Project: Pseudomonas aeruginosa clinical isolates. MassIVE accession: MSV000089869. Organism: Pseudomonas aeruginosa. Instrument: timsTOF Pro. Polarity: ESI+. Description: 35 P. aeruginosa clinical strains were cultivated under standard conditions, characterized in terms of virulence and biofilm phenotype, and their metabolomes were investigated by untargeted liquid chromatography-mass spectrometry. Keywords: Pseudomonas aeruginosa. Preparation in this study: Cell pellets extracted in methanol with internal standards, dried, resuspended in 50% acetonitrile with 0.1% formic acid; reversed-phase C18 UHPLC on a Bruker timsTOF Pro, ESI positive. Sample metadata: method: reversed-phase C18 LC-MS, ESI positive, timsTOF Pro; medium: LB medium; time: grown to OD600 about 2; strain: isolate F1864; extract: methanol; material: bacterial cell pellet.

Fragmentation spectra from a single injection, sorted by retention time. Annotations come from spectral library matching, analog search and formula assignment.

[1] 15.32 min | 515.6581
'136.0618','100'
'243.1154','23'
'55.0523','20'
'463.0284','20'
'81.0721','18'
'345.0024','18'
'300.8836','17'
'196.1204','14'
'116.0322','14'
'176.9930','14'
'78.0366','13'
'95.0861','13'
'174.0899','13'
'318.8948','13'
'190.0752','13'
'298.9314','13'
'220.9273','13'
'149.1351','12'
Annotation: No annotation.

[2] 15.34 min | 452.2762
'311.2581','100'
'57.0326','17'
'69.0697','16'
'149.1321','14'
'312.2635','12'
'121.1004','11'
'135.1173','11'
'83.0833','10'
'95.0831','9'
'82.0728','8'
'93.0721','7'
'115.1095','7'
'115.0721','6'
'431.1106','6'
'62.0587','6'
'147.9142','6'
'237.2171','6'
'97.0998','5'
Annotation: Level 3: LPE 16:1 | C21H42NO7P | [M+H]+. The chain is known only by its carbons and double bonds.
Peak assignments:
- m/z 69.0697 C5H9+
- m/z 121.1004 C9H13+
- m/z 135.1173 C10H15+
- m/z 149.1321 C11H17+
- m/z 311.2581 C19H35O3+

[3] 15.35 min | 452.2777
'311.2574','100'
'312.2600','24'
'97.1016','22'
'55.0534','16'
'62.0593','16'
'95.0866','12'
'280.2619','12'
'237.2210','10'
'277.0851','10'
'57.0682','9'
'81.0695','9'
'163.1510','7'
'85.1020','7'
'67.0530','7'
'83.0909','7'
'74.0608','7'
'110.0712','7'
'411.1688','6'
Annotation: Fragments are those of a lysophosphatidylethanolamine. Mass fits LPE 16:1, C21H42NO7P, as [M+H]+.
Peak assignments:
- m/z 55.0534 C4H7+
- m/z 62.0593 C2H8NO+
- m/z 74.0608 C3H8NO+
- m/z 81.0695 C6H9+
- m/z 85.1020 C6H13+
- m/z 95.0866 C7H11+
- m/z 97.1016 C7H13+
- m/z 237.2210 C16H29O+
- m/z 311.2574 C19H35O3+

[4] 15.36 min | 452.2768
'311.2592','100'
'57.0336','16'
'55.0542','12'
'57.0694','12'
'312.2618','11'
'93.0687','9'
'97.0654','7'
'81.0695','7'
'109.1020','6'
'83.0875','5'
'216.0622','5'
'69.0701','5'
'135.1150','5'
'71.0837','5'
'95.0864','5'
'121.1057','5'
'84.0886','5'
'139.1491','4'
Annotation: Fragments are those of a lysophosphatidylethanolamine. Mass fits LPE 16:1, C21H42NO7P, as [M+H]+.
Peak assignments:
- m/z 55.0542 C4H7+
- m/z 57.0336 C3H5O+
- m/z 57.0694 C4H9+
- m/z 69.0701 C5H9+
- m/z 81.0695 C6H9+
- m/z 95.0864 C7H11+
- m/z 97.0654 C6H9O+
- m/z 109.1020 C8H13+
- m/z 139.1491 C10H19+
- m/z 311.2592 C19H35O3+

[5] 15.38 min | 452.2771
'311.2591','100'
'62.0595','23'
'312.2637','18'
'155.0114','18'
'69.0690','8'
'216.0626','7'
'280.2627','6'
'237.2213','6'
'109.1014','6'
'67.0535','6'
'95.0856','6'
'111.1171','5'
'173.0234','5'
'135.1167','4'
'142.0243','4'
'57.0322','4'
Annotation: Level 3: LPE 16:1 | C21H42NO7P | [M+H]+. The chain is known only by its carbons and double bonds.
Peak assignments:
- m/z 62.0595 C2H8NO+
- m/z 67.0535 C5H7+
- m/z 69.0690 C5H9+
- m/z 95.0856 C7H11+
- m/z 109.1014 C8H13+
- m/z 111.1171 C8H15+
- m/z 135.1167 C10H15+
- m/z 155.0114 C3H8O5P+
- m/z 216.0626 C5H15NO6P+
- m/z 237.2213 C16H29O+
- m/z 280.2627 C18H34NO+
- m/z 311.2591 C19H35O3+

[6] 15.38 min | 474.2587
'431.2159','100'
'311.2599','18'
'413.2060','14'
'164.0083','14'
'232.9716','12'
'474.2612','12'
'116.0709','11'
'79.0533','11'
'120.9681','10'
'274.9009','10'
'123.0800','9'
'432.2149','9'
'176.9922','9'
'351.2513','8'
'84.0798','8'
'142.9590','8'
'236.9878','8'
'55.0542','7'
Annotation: Ion C21H42NNaO7P+, likely [M+Na]+ of C21H42NO7P; structure open. Class: Glycerophospholipids.
Peak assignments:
- m/z 55.0542 C4H7+
- m/z 116.0709 C5H10NO2+
- m/z 120.9681 C2H2O4P+
- m/z 123.0800 C8H11O+
- m/z 164.0083 C2H8NNaO4P+
- m/z 176.9922 C3H7NaO5P+
- m/z 311.2599 C19H35O3+
- m/z 351.2513 C19H36NaO4+
- m/z 413.2060 C19H35NaO6P+ loss of C2H7NO
- m/z 431.2159 C19H37NaO7P+ loss of C2H5N
- m/z 432.2149 C18H36NNaO7P+ loss of C3H6
- m/z 474.2612 precursor

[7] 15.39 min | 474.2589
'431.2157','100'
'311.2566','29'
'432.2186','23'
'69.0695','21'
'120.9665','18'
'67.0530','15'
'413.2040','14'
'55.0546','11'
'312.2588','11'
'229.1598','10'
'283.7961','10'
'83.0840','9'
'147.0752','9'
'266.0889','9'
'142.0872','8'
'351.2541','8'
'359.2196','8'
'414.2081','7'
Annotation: Ion C21H42NNaO7P+, likely [M+Na]+ of C21H42NO7P; structure open. Class: Glycerophospholipids.
Peak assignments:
- m/z 55.0546 C4H7+
- m/z 69.0695 C5H9+
- m/z 142.0872 C7H12NO2+
- m/z 229.1598 C16H21O+
- m/z 311.2566 C17H36NaO3+
- m/z 431.2157 C19H37NaO7P+ loss of C2H5N

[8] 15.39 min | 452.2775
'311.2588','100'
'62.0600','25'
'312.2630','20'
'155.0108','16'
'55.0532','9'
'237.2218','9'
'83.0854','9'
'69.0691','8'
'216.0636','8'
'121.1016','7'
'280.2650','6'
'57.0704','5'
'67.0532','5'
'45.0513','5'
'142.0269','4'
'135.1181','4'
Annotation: Lipid: LPE 16:1 (C21H42NO7P, [M+H]+). The chain is known only by its carbons and double bonds.
Peak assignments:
- m/z 57.0704 C4H9+
- m/z 62.0600 C2H8NO+
- m/z 69.0691 C5H9+
- m/z 83.0854 C6H11+
- m/z 121.1016 C9H13+
- m/z 142.0269 C2H9NO4P+
- m/z 155.0108 C3H8O5P+
- m/z 216.0636 C5H15NO6P+
- m/z 237.2218 C16H29O+
- m/z 280.2650 C18H34NO+
- m/z 311.2588 C19H35O3+

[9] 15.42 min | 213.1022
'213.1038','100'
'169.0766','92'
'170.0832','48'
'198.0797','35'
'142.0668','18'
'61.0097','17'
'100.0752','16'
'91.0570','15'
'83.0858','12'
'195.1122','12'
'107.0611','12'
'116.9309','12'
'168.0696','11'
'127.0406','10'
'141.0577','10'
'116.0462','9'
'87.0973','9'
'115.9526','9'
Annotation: Ion C13H13N2O+, likely [M+H]+ of C13H12N2O; structure open.
Structure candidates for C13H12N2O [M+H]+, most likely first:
- 0.38 6-Methoxyharman, COc1ccc2[nH]c3c(C)nccc3c2c1
- 0.18 Harmine, COc1ccc2c(c1)[nH]c1c(C)nccc12
- 0.44 other
Peak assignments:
- m/z 107.0611 C6H7N2+
- m/z 141.0577 C10H7N+•
- m/z 169.0766 C11H9N2+ loss of C2H4O
- m/z 170.0832 C11H10N2+•
- m/z 198.0797 C12H10N2O+•
- m/z 213.1038 precursor

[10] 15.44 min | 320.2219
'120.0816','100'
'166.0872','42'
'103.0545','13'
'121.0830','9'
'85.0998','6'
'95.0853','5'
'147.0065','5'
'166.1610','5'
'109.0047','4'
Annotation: Phe-C10:0, C19H29NO3, [M+H]+, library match (level 2). SMILES CCCCCCCCCC(=O)NC(Cc1ccccc1)C(=O)O.
Peak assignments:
- m/z 95.0853 C7H11+
- m/z 103.0545 C8H7+
- m/z 120.0816 C8H10N+ phenylalanine immonium
- m/z 166.0872 C9H12NO2+

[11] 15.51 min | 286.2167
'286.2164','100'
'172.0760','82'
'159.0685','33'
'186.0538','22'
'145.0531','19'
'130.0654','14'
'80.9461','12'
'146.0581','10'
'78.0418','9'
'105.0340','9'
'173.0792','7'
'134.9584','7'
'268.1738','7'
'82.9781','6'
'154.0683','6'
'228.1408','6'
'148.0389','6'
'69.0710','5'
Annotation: Ion C19H28NO+, likely [M+H]+ of C19H27NO; structure open. Class: Quinolines and derivatives.
Structure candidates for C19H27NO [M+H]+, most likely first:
- 0.38 2-Decyl-1H-quinolin-4-one, CCCCCCCCCCc1cc(=O)c2ccccc2[nH]1
- 0.62 other
Peak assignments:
- m/z 69.0710 C5H9+
- m/z 105.0340 C7H5O+
- m/z 130.0654 C9H8N+
- m/z 145.0531 C9H7NO+•
- m/z 159.0685 C10H9NO+•
- m/z 172.0760 C11H10NO+
- m/z 286.2164 precursor

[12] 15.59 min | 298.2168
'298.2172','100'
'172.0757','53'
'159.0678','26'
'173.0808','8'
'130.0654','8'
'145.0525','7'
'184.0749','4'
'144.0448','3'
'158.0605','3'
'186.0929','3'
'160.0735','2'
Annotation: Ion C20H28NO+, likely [M+H]+ of C20H27NO; structure open. Class: Quinolines and derivatives.
Structure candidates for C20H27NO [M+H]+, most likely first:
- 0.22 2-[(Z)-undec-4-enyl]-1H-quinolin-4-one, CCCCCCC=CCCCc1cc(=O)c2ccccc2[nH]1
- 0.78 other
Peak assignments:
- m/z 130.0654 C9H8N+
- m/z 144.0448 C9H6NO+
- m/z 145.0525 C9H7NO+•
- m/z 158.0605 C10H8NO+
- m/z 159.0678 C10H9NO+•
- m/z 172.0757 C11H10NO+
- m/z 298.2172 precursor

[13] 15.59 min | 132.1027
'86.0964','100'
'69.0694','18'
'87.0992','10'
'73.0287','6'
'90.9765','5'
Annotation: Ion C6H14NO2+, likely [M+H]+ of C6H13NO2; structure open. Class: Carboxylic acids and derivatives.
Structure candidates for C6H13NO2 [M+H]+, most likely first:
- 0.30 Leucine, CC(C)CC(N)C(=O)O
- 0.05 Isoleucine, CCC(C)C(N)C(=O)O
- 0.65 other
Peak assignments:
- m/z 69.0694 C5H9+ loss of CH5NO2
- m/z 73.0287 C3H5O2+ loss of C3H9N
- m/z 86.0964 C5H12N+ loss of CH2O2

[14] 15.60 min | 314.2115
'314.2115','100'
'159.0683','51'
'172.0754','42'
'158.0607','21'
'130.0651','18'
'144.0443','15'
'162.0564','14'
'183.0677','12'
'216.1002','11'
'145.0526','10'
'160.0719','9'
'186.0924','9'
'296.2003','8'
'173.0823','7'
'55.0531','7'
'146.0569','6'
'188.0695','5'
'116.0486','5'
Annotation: Ion C20H28NO2+, likely [M+H]+ of C20H27NO2; structure open. Class: Quinolines and derivatives.
Structure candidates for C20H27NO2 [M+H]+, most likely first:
- 0.13 CCCCCCCCCC=Cc1cc(=O)c2ccccc2n1O (in silico)
- 0.87 other
Peak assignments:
- m/z 130.0651 C9H8N+
- m/z 144.0443 C9H6NO+
- m/z 145.0526 C9H7NO+•
- m/z 158.0607 C10H8NO+
- m/z 159.0683 C10H9NO+•
- m/z 172.0754 C11H10NO+
- m/z 183.0677 C12H9NO+•
- m/z 186.0924 C12H12NO+
- m/z 296.2003 C20H26NO+ loss of H2O
- m/z 314.2115 precursor

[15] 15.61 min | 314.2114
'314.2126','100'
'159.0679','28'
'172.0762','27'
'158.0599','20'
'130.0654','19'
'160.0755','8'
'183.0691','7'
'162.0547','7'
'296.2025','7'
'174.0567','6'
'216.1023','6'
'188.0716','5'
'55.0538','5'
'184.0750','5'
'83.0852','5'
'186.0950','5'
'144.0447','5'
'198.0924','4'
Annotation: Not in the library, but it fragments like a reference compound (CCCCCC=CCc1c(C)c(O)c2ccccc2[n+]1[O-]) offset by +28.0313 = +C2H4. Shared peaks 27, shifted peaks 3. So [M+H]+ of C20H27NO2. Treat the relationship as a lead only.
Peak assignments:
- m/z 130.0654 C9H8N+
- m/z 144.0447 C9H6NO+
- m/z 158.0599 C10H8NO+
- m/z 159.0679 C10H9NO+•
- m/z 160.0755 C10H10NO+
- m/z 162.0547 C9H8NO2+
- m/z 172.0762 C11H10NO+
- m/z 183.0691 C12H9NO+•
- m/z 184.0750 C12H10NO+
- m/z 188.0716 C11H10NO2+
- m/z 198.0924 C13H12NO+
- m/z 216.1023 C13H14NO2+ loss of C7H14
- m/z 296.2025 C20H26NO+ loss of H2O
- m/z 314.2126 precursor

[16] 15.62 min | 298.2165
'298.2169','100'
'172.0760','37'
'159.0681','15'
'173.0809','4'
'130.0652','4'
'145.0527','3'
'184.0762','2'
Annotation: Level 3: C20H27NO | [M+H]+ | CCCCCCCCC=CCc1cc(=O)c2ccccc2[nH]1 or isomer Branching and double-bond position are not determined by this spectrum.
Peak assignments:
- m/z 130.0652 C9H8N+
- m/z 159.0681 C10H9NO+•
- m/z 172.0760 C11H10NO+
- m/z 184.0762 C12H10NO+
- m/z 298.2169 precursor

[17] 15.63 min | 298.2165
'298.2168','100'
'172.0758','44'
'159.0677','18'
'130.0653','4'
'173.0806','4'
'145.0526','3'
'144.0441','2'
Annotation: The ion is C20H28NO+. Class: Quinolines and derivatives.
Peak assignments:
- m/z 130.0653 C9H8N+
- m/z 144.0441 C9H6NO+
- m/z 159.0677 C10H9NO+•
- m/z 172.0758 C11H10NO+
- m/z 298.2168 precursor

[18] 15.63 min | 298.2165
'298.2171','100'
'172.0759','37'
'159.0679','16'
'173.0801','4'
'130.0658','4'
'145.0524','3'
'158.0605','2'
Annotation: C20H27NO, [M+H]+: CCCCCCCCC=CCc1cc(=O)c2ccccc2[nH]1 or an isomer (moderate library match). The spectrum does not place double bonds or branches.
Peak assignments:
- m/z 130.0658 C9H8N+
- m/z 158.0605 C10H8NO+
- m/z 159.0679 C10H9NO+•
- m/z 172.0759 C11H10NO+
- m/z 298.2171 precursor

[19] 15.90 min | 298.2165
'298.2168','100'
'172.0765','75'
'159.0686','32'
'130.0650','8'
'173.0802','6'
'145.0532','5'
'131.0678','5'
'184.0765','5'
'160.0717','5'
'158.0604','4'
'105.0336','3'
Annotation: Ion C20H28NO+, likely [M+H]+ of C20H27NO; structure open. Class: Quinolines and derivatives.
Structure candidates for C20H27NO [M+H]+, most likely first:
- 0.22 2-[(Z)-undec-4-enyl]-1H-quinolin-4-one, CCCCCCC=CCCCc1cc(=O)c2ccccc2[nH]1
- 0.78 other
Peak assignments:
- m/z 105.0336 C7H5O+
- m/z 130.0650 C9H8N+
- m/z 158.0604 C10H8NO+
- m/z 159.0686 C10H9NO+•
- m/z 172.0765 C11H10NO+
- m/z 184.0765 C12H10NO+
- m/z 298.2168 precursor

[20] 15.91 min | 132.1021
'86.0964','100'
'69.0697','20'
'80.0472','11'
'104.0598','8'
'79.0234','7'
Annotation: Ion C6H14NO2+, likely [M+H]+ of C6H13NO2; structure open. Class: Carboxylic acids and derivatives.
Structure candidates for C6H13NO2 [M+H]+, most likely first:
- 0.37 Isoleucine, CCC(C)C(N)C(=O)O
- 0.11 Leucine, CC(C)CC(N)C(=O)O
- 0.07 Norleucine, CCCCC(N)C(=O)O
- 0.45 other
Peak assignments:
- m/z 69.0697 C5H9+ loss of CH5NO2
- m/z 86.0964 C5H12N+ loss of CH2O2
